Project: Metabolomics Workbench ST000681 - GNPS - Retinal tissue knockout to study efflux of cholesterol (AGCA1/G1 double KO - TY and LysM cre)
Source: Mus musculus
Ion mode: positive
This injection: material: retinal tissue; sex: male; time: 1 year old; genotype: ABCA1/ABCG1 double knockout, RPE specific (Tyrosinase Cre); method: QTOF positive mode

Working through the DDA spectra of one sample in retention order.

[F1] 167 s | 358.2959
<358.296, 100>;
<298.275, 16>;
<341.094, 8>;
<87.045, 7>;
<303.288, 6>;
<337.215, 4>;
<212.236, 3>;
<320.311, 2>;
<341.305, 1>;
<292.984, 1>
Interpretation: The ion is C20H40NO4+.
Peak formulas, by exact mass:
  m/z 87.045 C4H7O2+
  m/z 212.236 C14H30N+
  m/z 298.275 C18H36NO2+
  m/z 303.288 C18H39O3+
  m/z 358.296 precursor

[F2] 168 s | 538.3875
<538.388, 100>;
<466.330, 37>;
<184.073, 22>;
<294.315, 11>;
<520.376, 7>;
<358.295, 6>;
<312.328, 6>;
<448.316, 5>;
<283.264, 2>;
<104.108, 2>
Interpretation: LPC 19:0, C27H56NO7P, [M+H]+; lysophosphatidylcholine by its class-specific fragments.
Peak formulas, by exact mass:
  m/z 104.108 C5H14NO+
  m/z 184.073 C5H15NO4P+
  m/z 283.264 C18H35O2+
  m/z 294.315 C20H40N+
  m/z 312.328 C20H42NO+
  m/z 358.295 C20H40NO4+
  m/z 448.316 C23H47NO5P+
  m/z 466.330 C23H49NO6P+
  m/z 520.376 C27H55NO6P+
  m/z 538.388 precursor

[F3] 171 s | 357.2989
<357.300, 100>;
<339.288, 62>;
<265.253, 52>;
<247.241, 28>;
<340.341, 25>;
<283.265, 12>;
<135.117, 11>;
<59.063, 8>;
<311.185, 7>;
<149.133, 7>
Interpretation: Tentative: MG 18:1 (C21H40O4, [M+H]+).
Peak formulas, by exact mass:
  m/z 135.117 C10H15+
  m/z 149.133 C11H17+
  m/z 247.241 C18H31+
  m/z 265.253 C18H33O+
  m/z 283.265 C18H35O2+
  m/z 339.288 C21H39O3+
  m/z 357.300 precursor

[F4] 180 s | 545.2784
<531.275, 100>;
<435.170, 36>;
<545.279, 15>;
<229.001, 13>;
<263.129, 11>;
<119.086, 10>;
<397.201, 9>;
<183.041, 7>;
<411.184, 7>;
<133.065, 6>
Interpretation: No annotation.

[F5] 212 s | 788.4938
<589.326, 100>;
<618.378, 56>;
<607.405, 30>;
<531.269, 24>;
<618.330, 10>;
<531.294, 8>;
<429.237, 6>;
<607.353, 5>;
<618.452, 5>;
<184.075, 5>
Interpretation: No confident match or formula.

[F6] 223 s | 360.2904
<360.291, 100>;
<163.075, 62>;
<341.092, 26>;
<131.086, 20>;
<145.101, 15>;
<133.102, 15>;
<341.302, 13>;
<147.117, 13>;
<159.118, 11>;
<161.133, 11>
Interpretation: The ion is C23H38NO2+.
Peak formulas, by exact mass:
  m/z 131.086 C10H11+
  m/z 133.102 C10H13+
  m/z 145.101 C11H13+
  m/z 147.117 C11H15+
  m/z 159.118 C12H15+
  m/z 161.133 C12H17+
  m/z 163.075 C10H11O2+
  m/z 360.291 precursor

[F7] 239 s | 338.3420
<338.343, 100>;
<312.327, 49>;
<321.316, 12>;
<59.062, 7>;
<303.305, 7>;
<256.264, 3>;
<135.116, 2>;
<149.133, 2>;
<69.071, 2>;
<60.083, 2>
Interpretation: The ion is C22H44NO+.
Peak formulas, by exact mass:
  m/z 135.116 C10H15+
  m/z 256.264 C16H34NO+
  m/z 303.305 C22H39+
  m/z 312.327 C20H42NO+
  m/z 321.316 C22H41O+
  m/z 338.343 precursor

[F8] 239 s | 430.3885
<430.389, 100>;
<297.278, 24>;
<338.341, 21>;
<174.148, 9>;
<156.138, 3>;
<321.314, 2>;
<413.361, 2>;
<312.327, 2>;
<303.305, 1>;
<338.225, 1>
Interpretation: Likely formula C25H51NO4 ([M+H]+, ion C25H52NO4+). Likely class: Fatty Acyls.
Candidates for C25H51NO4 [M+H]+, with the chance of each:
  CCCCCCCCCCCCCCCC(=O)OC(C)CN(CC(C)O)CC(C)O (in silico): 0.17
  none of these: 0.83
Peak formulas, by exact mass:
  m/z 156.138 C9H18NO+
  m/z 174.148 C9H20NO2+
  m/z 297.278 C19H37O2+
  m/z 303.305 C22H39+
  m/z 312.327 C20H42NO+
  m/z 321.314 C22H41O+
  m/z 338.341 C22H44NO+
  m/z 413.361 C25H49O4+
  m/z 430.389 precursor

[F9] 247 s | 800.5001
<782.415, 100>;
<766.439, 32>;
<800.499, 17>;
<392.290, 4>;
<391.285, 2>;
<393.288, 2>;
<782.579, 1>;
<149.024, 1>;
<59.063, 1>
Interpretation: No confident match or formula.

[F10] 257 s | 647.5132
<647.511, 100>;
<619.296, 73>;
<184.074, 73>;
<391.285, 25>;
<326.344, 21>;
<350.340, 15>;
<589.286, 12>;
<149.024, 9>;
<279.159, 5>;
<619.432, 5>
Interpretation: [M+H]+ of SM 30:1;O2, C35H71N2O6P (rule-based lipid annotation).
Peak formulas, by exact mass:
  m/z 149.024 C8H5O3+
  m/z 184.074 C5H15NO4P+
  m/z 326.344 C21H44NO+
  m/z 350.340 C23H44NO+
  m/z 647.511 precursor

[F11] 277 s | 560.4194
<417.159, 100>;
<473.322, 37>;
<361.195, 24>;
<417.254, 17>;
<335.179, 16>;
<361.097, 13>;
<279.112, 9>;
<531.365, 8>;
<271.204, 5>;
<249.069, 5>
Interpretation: No annotation.

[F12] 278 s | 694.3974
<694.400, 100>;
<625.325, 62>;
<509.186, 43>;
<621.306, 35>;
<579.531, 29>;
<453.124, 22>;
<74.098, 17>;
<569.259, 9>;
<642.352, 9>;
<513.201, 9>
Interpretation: Not annotated.

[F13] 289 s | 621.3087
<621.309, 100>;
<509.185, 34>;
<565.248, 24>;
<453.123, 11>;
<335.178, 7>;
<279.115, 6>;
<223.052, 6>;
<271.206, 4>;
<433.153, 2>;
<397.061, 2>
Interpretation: Likely formula C33H50O7P2 ([M+H]+, ion C33H51O7P2+). Likely class: Benzene and substituted derivatives.
Candidates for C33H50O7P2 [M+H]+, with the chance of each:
  CC(C)(C)c1ccc(OP2OCC3(CO2)COP(=O)(Oc2ccc(C(C)(C)C)cc2C(C)(C)C)OC3)c(C(C)(C)C)c1: 0.30
  CC(C)(C)c1ccc(OP2(=O)OCC3(CO2)COP(=O)(c2ccc(C(C)(C)C)cc2C(C)(C)C)OC3)c(C(C)(C)C)c1 (in silico): 0.04
  none of these: 0.66
Peak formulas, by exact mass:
  m/z 223.052 C11H12O3P+
  m/z 271.206 C19H27O+
  m/z 397.061 C17H19O7P2+
  m/z 433.153 C19H31O7P2+
  m/z 453.123 C21H27O7P2+
  m/z 509.185 C25H35O7P2+
  m/z 565.248 C29H43O7P2+
  m/z 621.309 precursor

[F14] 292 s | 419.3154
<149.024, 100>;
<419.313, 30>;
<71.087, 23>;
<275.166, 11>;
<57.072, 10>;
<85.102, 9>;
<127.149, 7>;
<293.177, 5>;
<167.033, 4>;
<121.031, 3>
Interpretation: The ion is C26H43O4+. Likely class: Benzene and substituted derivatives.
Peak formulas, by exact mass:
  m/z 85.102 C6H13+
  m/z 127.149 C9H19+
  m/z 149.024 C8H5O3+
  m/z 275.166 C17H23O3+
  m/z 293.177 C17H25O4+
  m/z 419.313 precursor

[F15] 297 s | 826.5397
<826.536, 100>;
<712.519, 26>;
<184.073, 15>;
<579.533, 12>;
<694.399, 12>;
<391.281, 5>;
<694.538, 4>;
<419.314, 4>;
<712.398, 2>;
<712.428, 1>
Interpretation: PC 40:10, C48H76NO8P, [M+H]+; phosphatidylcholine by its class-specific fragments. Only the total of carbons and double bonds is known.
Peak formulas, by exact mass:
  m/z 184.073 C5H15NO4P+
  m/z 419.314 C26H43O4+
  m/z 579.533 C37H71O4+
  m/z 712.398 C40H59NO8P+
  m/z 826.536 precursor

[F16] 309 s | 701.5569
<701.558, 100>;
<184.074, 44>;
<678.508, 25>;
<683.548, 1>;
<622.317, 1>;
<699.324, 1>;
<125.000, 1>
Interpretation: Fragments are those of a sphingomyelin. Mass fits SM 34:2;O2, C39H77N2O6P, as [M+H]+.
Peak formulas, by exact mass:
  m/z 184.074 C5H15NO4P+
  m/z 701.558 precursor

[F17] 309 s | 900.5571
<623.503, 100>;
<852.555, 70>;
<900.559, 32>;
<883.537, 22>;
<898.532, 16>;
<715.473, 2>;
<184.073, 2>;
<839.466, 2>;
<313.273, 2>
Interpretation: phosphatidylinositol; PI 38:6; C47H79O13P; [M+NH4]+.
Peak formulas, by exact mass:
  m/z 883.537 C47H80O13P+
  m/z 900.559 precursor

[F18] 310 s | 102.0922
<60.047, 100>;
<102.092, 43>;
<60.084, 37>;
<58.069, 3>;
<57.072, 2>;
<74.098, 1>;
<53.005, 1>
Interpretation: No confident match or formula.

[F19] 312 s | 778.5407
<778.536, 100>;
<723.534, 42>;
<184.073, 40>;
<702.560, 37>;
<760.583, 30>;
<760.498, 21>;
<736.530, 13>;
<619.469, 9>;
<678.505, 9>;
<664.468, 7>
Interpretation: Lipid: PC 36:6 (C44H76NO8P, [M+H]+).
Peak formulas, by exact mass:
  m/z 184.073 C5H15NO4P+
  m/z 664.468 C38H67NO6P+
  m/z 723.534 C42H76O7P+
  m/z 736.530 C42H75NO7P+
  m/z 778.536 precursor

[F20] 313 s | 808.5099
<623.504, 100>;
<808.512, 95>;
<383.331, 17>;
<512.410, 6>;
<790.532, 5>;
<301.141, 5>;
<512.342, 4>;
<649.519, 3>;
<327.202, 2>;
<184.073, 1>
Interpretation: phosphatidylserine; PS 38:6; C44H74NO10P; [M+H]+. Only the total of carbons and double bonds is known.
Peak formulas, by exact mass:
  m/z 301.141 C11H26O7P+
  m/z 383.331 C27H43O+
  m/z 808.512 precursor

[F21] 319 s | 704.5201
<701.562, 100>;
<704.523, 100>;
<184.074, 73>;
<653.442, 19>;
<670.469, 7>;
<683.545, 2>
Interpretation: [M+H]+ of PC 30:1, C38H74NO8P (rule-based lipid annotation).
Peak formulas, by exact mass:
  m/z 184.074 C5H15NO4P+
  m/z 704.523 precursor

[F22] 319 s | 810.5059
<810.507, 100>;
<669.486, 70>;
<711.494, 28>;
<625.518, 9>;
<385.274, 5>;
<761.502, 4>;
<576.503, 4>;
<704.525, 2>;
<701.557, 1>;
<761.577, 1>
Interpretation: Fragments are those of a phosphatidylethanolamine. Mass fits PE 42:11, C47H72NO8P, as [M+H]+. Only the total of carbons and double bonds is known.
Peak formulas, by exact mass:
  m/z 576.503 C36H66NO4+
  m/z 625.518 C41H69O4+
  m/z 810.507 precursor

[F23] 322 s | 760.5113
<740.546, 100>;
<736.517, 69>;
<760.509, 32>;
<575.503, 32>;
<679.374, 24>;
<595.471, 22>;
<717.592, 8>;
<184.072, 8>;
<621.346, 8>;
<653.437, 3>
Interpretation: phosphatidylserine; PS 34:2; C40H74NO10P; [M+H]+.
Peak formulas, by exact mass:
  m/z 575.503 C37H67O4+
  m/z 760.509 precursor

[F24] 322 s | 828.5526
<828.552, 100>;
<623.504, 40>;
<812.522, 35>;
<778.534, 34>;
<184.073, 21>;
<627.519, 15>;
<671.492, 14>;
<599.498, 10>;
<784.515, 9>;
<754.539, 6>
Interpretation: Fragments are those of a phosphatidylcholine. Mass fits PC 40:9, C48H78NO8P, as [M+H]+.
Peak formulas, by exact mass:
  m/z 184.073 C5H15NO4P+
  m/z 778.534 C44H77NO8P+
  m/z 812.522 C47H75NO8P+
  m/z 828.552 precursor

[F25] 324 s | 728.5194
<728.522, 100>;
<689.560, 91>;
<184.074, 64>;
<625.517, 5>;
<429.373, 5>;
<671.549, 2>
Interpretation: Lipid: PC 32:3 (C40H74NO8P, [M+H]+). Sum composition; the individual chains are not resolved.
Peak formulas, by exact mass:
  m/z 184.074 C5H15NO4P+
  m/z 429.373 C29H49O2+
  m/z 728.522 precursor

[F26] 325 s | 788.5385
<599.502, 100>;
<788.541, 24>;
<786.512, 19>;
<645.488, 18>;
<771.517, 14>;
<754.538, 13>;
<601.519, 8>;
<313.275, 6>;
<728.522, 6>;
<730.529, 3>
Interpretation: Lipid: PG 36:4 (C42H75O10P, [M+NH4]+). Only the total of carbons and double bonds is known.
Peak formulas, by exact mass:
  m/z 313.275 C19H37O3+
  m/z 599.502 C39H67O4+
  m/z 601.519 C39H69O4+
  m/z 645.488 C36H70O7P+
  m/z 728.522 C40H75NO8P+
  m/z 771.517 C42H76O10P+
  m/z 788.541 precursor

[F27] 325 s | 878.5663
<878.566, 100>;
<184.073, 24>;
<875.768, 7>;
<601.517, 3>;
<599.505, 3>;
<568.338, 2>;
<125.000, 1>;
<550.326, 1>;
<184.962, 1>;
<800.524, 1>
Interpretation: Fragments are those of a phosphatidylcholine. Mass fits PC 44:12, C52H80NO8P, as [M+H]+. Only the total of carbons and double bonds is known.
Peak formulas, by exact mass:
  m/z 125.000 C2H6O4P+
  m/z 184.073 C5H15NO4P+
  m/z 568.338 C30H51NO7P+
  m/z 599.505 C39H67O4+
  m/z 601.517 C39H69O4+
  m/z 800.524 C46H75NO8P+
  m/z 878.566 precursor

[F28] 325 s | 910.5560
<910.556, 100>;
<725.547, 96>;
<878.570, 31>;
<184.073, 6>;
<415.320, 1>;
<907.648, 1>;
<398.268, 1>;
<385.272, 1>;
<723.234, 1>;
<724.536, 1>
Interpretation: PS 46:11, C52H80NO10P, [M+H]+; phosphatidylserine by its class-specific fragments.

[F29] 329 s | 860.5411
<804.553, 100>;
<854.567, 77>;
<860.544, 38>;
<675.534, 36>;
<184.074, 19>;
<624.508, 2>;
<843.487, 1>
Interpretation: Fragments are those of a phosphatidylserine. Mass fits PS 42:8, C48H78NO10P, as [M+H]+.
Peak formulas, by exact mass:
  m/z 804.553 C46H79NO8P+
  m/z 860.544 precursor

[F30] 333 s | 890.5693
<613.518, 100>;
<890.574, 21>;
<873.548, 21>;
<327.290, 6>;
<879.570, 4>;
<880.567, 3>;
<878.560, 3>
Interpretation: phosphatidylinositol; PI 37:4; C46H81O13P; [M+NH4]+.
Peak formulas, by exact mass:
  m/z 327.290 C20H39O3+
  m/z 613.518 C40H69O4+
  m/z 873.548 C46H82O13P+
  m/z 890.574 precursor

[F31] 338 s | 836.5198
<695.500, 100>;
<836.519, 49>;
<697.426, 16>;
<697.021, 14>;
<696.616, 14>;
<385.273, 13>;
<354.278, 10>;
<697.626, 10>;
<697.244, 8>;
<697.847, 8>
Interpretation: Lipid: PE 44:12 (C49H74NO8P, [M+H]+).
Peak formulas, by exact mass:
  m/z 697.426 C41H62O7P+
  m/z 836.519 precursor

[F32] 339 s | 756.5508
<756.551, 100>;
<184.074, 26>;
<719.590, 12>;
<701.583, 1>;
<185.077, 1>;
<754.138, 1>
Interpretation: PC 34:3, C42H78NO8P, [M+H]+; phosphatidylcholine by its class-specific fragments. Sum composition; the individual chains are not resolved.
Peak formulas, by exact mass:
  m/z 184.074 C5H15NO4P+
  m/z 756.551 precursor

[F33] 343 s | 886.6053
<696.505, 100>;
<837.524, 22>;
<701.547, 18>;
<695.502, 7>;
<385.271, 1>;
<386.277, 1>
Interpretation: No confident match or formula.

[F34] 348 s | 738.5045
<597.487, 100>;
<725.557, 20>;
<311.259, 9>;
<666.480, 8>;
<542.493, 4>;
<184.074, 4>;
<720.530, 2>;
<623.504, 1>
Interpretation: Fragments are those of a phosphatidylethanolamine. Mass fits PE 36:5, C41H72NO8P, as [M+H]+.
Peak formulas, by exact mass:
  m/z 311.259 C19H35O3+
  m/z 542.493 C36H64NO2+

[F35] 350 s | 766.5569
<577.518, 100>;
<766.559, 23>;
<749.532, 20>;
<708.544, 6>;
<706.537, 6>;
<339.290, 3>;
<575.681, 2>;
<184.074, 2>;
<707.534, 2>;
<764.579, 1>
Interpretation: [M+NH4]+ of PG 34:1, C40H77O10P (rule-based lipid annotation).
Peak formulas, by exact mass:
  m/z 577.518 C37H69O4+
  m/z 706.537 C38H77NO8P+
  m/z 749.532 C40H78O10P+
  m/z 766.559 precursor

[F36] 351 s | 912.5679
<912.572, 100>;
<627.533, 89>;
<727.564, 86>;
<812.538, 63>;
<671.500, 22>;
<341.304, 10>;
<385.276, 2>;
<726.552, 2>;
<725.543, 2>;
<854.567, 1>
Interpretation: phosphatidylserine; PS 46:10; C52H82NO10P; [M+H]+.
Peak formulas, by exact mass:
  m/z 341.304 C21H41O3+
  m/z 627.533 C41H71O4+
  m/z 912.572 precursor

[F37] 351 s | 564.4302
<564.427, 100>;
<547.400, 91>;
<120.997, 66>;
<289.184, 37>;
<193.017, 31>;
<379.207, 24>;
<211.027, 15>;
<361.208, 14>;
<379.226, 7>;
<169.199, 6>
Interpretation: The ion is C30H62NO6S+.
Peak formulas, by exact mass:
  m/z 193.017 C6H9O5S+
  m/z 211.027 C6H11O6S+
  m/z 289.184 C15H29O3S+
  m/z 547.400 C30H59O6S+
  m/z 564.427 precursor

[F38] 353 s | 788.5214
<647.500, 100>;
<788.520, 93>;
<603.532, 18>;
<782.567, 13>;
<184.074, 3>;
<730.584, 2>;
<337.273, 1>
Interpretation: PE 40:8, C45H74NO8P, [M+H]+; phosphatidylethanolamine by its class-specific fragments.
